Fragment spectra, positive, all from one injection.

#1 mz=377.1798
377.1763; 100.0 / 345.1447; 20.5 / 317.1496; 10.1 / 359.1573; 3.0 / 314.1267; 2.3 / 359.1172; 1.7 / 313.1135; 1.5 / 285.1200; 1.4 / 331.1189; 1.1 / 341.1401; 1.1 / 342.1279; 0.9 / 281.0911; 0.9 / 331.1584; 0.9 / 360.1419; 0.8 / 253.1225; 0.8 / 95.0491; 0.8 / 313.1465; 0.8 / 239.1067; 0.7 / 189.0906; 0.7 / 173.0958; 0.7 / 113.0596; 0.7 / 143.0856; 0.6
Not annotated. RT 247 s.

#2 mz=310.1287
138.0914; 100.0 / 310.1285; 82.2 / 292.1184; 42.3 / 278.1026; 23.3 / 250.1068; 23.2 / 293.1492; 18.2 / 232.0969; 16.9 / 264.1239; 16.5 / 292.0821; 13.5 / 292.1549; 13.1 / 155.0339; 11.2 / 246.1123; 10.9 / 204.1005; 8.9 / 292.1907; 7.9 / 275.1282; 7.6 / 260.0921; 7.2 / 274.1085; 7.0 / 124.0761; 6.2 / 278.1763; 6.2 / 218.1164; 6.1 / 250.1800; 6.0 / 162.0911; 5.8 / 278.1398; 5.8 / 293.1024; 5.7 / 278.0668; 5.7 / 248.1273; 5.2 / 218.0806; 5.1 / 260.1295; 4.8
Composition C15H20NO6+; not identified further. Confidence 1.00. RT 248 s.
Peaks:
124.0761: C7H10NO+
138.0914: C8H12NO+
155.0339: C7H7O4+
162.0911: C10H12NO+
218.0806: C12H12NO3+
232.0969: C13H14NO3+
246.1123: C14H16NO3+
248.1273: C14H18NO3+
250.1068: C13H16NO4+
260.0921: C14H14NO4+
264.1239: C14H18NO4+
274.1085: C15H16NO4+
278.1026: C14H16NO5+
292.1184: C15H18NO5+
293.1024: C15H17O6+
310.1285: precursor

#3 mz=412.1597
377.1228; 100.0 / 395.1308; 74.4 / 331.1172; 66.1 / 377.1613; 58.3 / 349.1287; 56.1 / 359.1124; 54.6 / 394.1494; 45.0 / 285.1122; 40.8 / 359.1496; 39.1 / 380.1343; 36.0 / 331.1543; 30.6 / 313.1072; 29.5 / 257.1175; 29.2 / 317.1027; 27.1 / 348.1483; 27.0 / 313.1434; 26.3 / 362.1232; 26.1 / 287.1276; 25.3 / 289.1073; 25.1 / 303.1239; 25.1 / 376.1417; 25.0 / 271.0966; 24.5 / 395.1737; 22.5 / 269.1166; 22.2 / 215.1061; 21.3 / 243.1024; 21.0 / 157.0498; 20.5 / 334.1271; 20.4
Composition C19H26NO9+; not identified further. Confidence 0.99. RT 248 s.
Peaks:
157.0498: C7H9O4+
215.1061: C14H15O2+
243.1024: C15H15O3+
257.1175: C16H17O3+
269.1166: C17H17O3+
271.0966: C16H15O4+
285.1122: C17H17O4+
287.1276: C17H19O4+
289.1073: C16H17O5+
313.1072: C18H17O5+
317.1027: C17H17O6+
331.1172: C18H19O6+
334.1271: C14H22O9+•
349.1287: C18H21O7+
359.1124: C19H19O7+
362.1232: C18H20NO7+
377.1228: C19H21O8+
380.1343: C18H22NO8+
394.1494: C19H24NO8+

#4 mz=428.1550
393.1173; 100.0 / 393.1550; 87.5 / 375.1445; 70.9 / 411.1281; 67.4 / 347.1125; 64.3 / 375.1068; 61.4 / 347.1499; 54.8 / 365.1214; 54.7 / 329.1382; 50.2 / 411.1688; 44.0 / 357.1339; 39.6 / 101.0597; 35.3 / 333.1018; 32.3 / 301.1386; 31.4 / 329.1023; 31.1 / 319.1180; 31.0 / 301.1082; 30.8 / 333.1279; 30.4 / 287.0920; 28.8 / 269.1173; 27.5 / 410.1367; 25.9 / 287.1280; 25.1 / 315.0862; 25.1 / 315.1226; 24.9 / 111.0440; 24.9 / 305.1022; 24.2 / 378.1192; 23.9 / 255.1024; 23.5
Composition C19H26NO10+; not identified further. Confidence 0.99. RT 250 s.
Peaks:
101.0597: C5H9O2+
111.0440: C6H7O2+
255.1024: C16H15O3+
269.1173: C17H17O3+
287.0920: C16H15O5+
287.1280: C17H19O4+
301.1082: C17H17O5+
305.1022: C16H17O6+
315.0862: C17H15O6+
315.1226: C18H19O5+
319.1180: C17H19O6+
329.1023: C18H17O6+
347.1125: C18H19O7+
375.1068: C19H19O8+
378.1192: C18H20NO8+
393.1173: C19H21O9+
411.1281: C19H23O10+

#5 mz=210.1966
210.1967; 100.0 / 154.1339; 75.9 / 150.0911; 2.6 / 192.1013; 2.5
Composition C12H24N3+; not identified further. Confidence 0.99. RT 250 s.
Peaks:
154.1339: C8H16N3+
210.1967: precursor

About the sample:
Source given for the study: environmental samples
Instrument: Q Exactive
Sample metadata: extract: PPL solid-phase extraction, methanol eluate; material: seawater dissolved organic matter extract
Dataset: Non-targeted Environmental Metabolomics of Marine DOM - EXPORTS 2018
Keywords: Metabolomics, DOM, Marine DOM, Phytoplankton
